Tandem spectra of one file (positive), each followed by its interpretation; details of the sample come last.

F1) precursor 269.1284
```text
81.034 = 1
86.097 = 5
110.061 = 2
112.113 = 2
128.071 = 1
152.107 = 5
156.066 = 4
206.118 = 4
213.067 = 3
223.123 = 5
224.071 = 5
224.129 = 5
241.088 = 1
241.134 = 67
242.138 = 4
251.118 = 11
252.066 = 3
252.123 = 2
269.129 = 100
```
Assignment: C16H17N2O2+; most likely C16H16N2O2 as [M+H]+. No structure assigned. Observed at 9.3 min.
Peaks:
269.129: precursor
251.118: C16H15N2O+ loss of H2O
241.134: C15H17N2O+ loss of CO
224.071: C14H10NO2+ loss of C2H7N
223.123: C15H15N2+ loss of CH2O2
213.067: C12H9N2O2+ loss of C4H8
Structure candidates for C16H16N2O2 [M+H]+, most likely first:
1-butyl-9H-pyrido[3,4-b]indole-3-carboxylic acid, CCCCc1nc(C(=O)O)cc2c1[nH]c1ccccc12 (0.10)
something else (0.90)

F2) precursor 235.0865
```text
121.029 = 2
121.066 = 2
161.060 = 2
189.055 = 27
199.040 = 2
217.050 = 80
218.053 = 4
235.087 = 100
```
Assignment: Unknown. Observed at 9.3 min.

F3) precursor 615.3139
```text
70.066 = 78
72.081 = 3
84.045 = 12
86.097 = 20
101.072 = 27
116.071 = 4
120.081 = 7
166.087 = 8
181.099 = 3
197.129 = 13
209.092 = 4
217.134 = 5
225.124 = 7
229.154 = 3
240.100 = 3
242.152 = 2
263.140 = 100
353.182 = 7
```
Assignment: C30H43N6O8+; most likely C30H42N6O8 as [M+H]+. No structure assigned. Observed at 9.3 min.
Peaks:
263.140: C14H19N2O3+
225.124: C11H17N2O3+
217.134: C13H17N2O+
197.129: C10H17N2O2+
166.087: C9H12NO2+
120.081: C8H10N+
116.071: C5H10NO2+
101.072: C4H9N2O+
86.097: C5H12N+
84.045: C4H6NO+
70.066: C4H8N+

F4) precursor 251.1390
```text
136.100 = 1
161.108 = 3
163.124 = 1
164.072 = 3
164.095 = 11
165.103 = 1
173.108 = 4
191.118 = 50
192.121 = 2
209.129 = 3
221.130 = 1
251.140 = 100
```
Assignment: The ion is C13H19N2O3+. Observed at 9.3 min.
Peaks:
251.140: precursor
209.129: C11H17N2O2+ loss of C2H2O
191.118: C11H15N2O+ loss of C2H4O2
173.108: C11H13N2+ loss of C2H6O3
164.095: C9H12N2O+•
164.072: C9H10NO2+ loss of C4H9NO
161.108: C10H13N2+ loss of C3H6O3

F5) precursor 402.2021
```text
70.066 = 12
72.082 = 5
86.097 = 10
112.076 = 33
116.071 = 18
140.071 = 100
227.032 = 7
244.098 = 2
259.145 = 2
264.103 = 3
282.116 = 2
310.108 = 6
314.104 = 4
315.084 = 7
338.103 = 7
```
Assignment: C21H28N3O5+; most likely C21H27N3O5 as [M+H]+. No structure assigned. Class: Polypeptides. Observed at 9.3 min.
Peaks:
310.108: C18H16NO4+ loss of C3H12N2O
140.071: C7H10NO2+
116.071: C5H10NO2+
112.076: C6H10NO+
86.097: C5H12N+
72.082: C4H10N+
70.066: C4H8N+
Structure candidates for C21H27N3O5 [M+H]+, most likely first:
CC(=O)N1CCCC1C(=O)NC(Cc1ccccc1)C(=O)N1CCCC1C(=O)O (in silico) (0.20)
something else (0.80)

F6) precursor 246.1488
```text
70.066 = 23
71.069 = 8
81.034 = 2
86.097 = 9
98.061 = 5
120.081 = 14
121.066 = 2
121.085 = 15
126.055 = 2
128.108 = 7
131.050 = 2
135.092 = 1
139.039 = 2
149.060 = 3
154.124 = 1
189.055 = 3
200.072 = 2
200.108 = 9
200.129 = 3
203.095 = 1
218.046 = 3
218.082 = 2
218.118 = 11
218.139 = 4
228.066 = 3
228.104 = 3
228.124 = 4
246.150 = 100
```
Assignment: The ion is C15H20NO2+. Observed at 9.3 min.
Peaks:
246.150: precursor
218.118: C13H16NO2+ loss of C2H4
200.108: C13H14NO+ loss of C2H6O
154.124: C9H16NO+ loss of C6H4O
149.060: C9H9O2+ loss of C6H11N
131.050: C9H7O+ loss of C6H13NO
128.108: C7H14NO+ loss of C8H6O
126.055: C6H8NO2+ loss of C9H12
121.066: C8H9O+ loss of C7H11NO
120.081: C8H10N+ loss of C7H10O2
98.061: C5H8NO+ loss of C10H12O
86.097: C5H12N+ loss of C10H8O2
81.034: C5H5O+ loss of C10H15NO
70.066: C4H8N+ loss of C11H12O2

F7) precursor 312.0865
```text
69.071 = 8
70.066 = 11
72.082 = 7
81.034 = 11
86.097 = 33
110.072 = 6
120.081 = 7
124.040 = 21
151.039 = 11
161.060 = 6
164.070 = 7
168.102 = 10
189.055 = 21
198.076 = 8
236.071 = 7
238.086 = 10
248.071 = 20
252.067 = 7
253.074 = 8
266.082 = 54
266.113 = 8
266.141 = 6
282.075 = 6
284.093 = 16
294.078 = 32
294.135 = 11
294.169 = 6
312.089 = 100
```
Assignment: The ion is C17H14NO5+. Observed at 9.3 min.
Peaks:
312.089: precursor
294.078: C17H12NO4+ loss of H2O
284.093: C16H14NO4+ loss of CO
266.082: C16H12NO3+ loss of CH2O2
253.074: C15H11NO3+•
252.067: C15H10NO3+ loss of C2H4O2
236.071: C15H10NO2+ loss of C2H4O3
189.055: C11H9O3+ loss of C6H5NO2
164.070: C9H10NO2+ loss of C8H4O3
161.060: C10H9O2+ loss of C7H5NO3
124.040: C6H6NO2+ loss of C11H8O3
81.034: C5H5O+

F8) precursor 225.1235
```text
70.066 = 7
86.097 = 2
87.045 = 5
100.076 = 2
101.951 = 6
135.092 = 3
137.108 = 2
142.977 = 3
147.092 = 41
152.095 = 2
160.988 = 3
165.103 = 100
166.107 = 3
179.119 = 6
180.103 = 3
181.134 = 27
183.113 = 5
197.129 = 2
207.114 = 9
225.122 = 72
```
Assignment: Unknown. Observed at 9.3 min.

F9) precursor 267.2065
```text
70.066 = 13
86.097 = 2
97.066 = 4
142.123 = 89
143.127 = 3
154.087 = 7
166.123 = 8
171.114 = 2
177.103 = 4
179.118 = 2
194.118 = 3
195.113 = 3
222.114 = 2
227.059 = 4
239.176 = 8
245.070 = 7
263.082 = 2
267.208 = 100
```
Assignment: The ion is C15H27N2O2+. Observed at 9.3 min.
Peaks:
267.208: precursor
239.176: C13H23N2O2+ loss of C2H4
166.123: C10H16NO+ loss of C5H11NO
154.087: C8H12NO2+ loss of C7H15N
142.123: C8H16NO+ loss of C7H11NO
97.066: C6H9O+ loss of C9H18N2O
70.066: C4H8N+ loss of C11H19NO2

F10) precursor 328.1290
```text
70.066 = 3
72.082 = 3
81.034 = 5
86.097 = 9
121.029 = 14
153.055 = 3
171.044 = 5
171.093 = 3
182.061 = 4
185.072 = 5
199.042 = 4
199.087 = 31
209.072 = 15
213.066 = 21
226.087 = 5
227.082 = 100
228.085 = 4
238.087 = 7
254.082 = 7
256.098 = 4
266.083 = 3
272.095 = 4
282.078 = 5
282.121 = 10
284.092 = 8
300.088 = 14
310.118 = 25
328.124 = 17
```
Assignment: Tentative composition C17H18N3O4+. Observed at 9.3 min.
Peaks:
284.092: C16H14NO4+ loss of CH4N2
282.078: C16H12NO4+ loss of CH6N2
254.082: C15H12NO3+ loss of C2H6N2O
238.087: C15H12NO2+ loss of C2H6N2O2
227.082: C13H11N2O2+ loss of C4H7NO2
226.087: C14H12NO2+ loss of C3H6N2O2
213.066: C12H9N2O2+ loss of C5H9NO2
209.072: C13H9N2O+ loss of C4H9NO3
199.087: C12H11N2O+ loss of C5H7NO3
185.072: C11H9N2O+ loss of C6H9NO3
182.061: C12H8NO+ loss of C5H10N2O3
171.044: C11H7O2+ loss of C6H11N3O2
121.029: C7H5O2+
86.097: C5H12N+
81.034: C5H5O+

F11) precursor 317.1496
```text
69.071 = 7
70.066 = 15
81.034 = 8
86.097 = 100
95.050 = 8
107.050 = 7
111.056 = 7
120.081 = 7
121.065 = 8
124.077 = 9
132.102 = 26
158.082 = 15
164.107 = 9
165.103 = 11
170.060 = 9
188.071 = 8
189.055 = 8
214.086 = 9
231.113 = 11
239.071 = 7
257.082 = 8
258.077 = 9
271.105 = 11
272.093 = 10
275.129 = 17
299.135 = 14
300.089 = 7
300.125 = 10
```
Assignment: The ion is C17H21N2O4+. Observed at 9.3 min.
Peaks:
300.125: C17H18NO4+ loss of NH3
275.129: C16H19O4+ loss of CH2N2
272.093: C15H14NO4+ loss of C2H7N
258.077: C14H12NO4+ loss of C3H9N
257.082: C15H13O4+ loss of C2H8N2
239.071: C15H11O3+ loss of C2H10N2O
231.113: C13H15N2O2+ loss of C4H6O2
214.086: C13H12NO2+ loss of C4H9NO2
189.055: C11H9O3+ loss of C6H12N2O
188.071: C11H10NO2+ loss of C6H11NO2
170.060: C11H8NO+ loss of C6H13NO3
165.103: C9H13N2O+ loss of C8H8O3
164.107: C10H14NO+ loss of C7H7NO3
158.082: C7H12NO3+ loss of C10H9NO
132.102: C6H14NO2+ loss of C11H7NO2
124.077: C7H10NO+ loss of C10H11NO3
121.065: C8H9O+ loss of C9H12N2O3
120.081: C8H10N+ loss of C9H11NO4
111.056: C5H7N2O+
107.050: C7H7O+
95.050: C6H7O+
86.097: C5H12N+
81.034: C5H5O+
70.066: C4H8N+
69.071: C5H9+

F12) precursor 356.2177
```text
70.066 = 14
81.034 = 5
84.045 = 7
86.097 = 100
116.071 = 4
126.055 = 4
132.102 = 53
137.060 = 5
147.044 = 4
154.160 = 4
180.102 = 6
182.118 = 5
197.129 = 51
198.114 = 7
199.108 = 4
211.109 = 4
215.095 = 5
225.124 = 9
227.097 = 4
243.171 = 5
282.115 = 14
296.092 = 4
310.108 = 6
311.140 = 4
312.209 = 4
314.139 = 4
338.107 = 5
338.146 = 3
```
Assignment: The ion is C17H30N3O5+. Observed at 9.3 min.
Peaks:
243.171: C12H23N2O3+ loss of C5H7NO2
225.124: C11H17N2O3+ loss of C6H13NO2
211.109: C10H15N2O3+ loss of C7H15NO2
198.114: C10H16NO3+ loss of C7H14N2O2
197.129: C10H17N2O2+ loss of C7H13NO3
182.118: C10H16NO2+ loss of C7H14N2O3
180.102: C10H14NO2+ loss of C7H16N2O3
154.160: C10H20N+
137.060: C8H9O2+
132.102: C6H14NO2+
86.097: C5H12N+
84.045: C4H6NO+
81.034: C5H5O+
70.066: C4H8N+

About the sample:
Source given for the study: cereal vinegar sediment (food)
Acquired on: Q Exactive HF-X
Study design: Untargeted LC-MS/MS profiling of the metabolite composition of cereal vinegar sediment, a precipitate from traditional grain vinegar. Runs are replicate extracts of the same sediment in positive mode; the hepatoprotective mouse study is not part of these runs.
Method: positive mode, HSS T3, Q Exactive HF-X
Extract: 80% methanol
Material: cereal vinegar sediment
Dataset: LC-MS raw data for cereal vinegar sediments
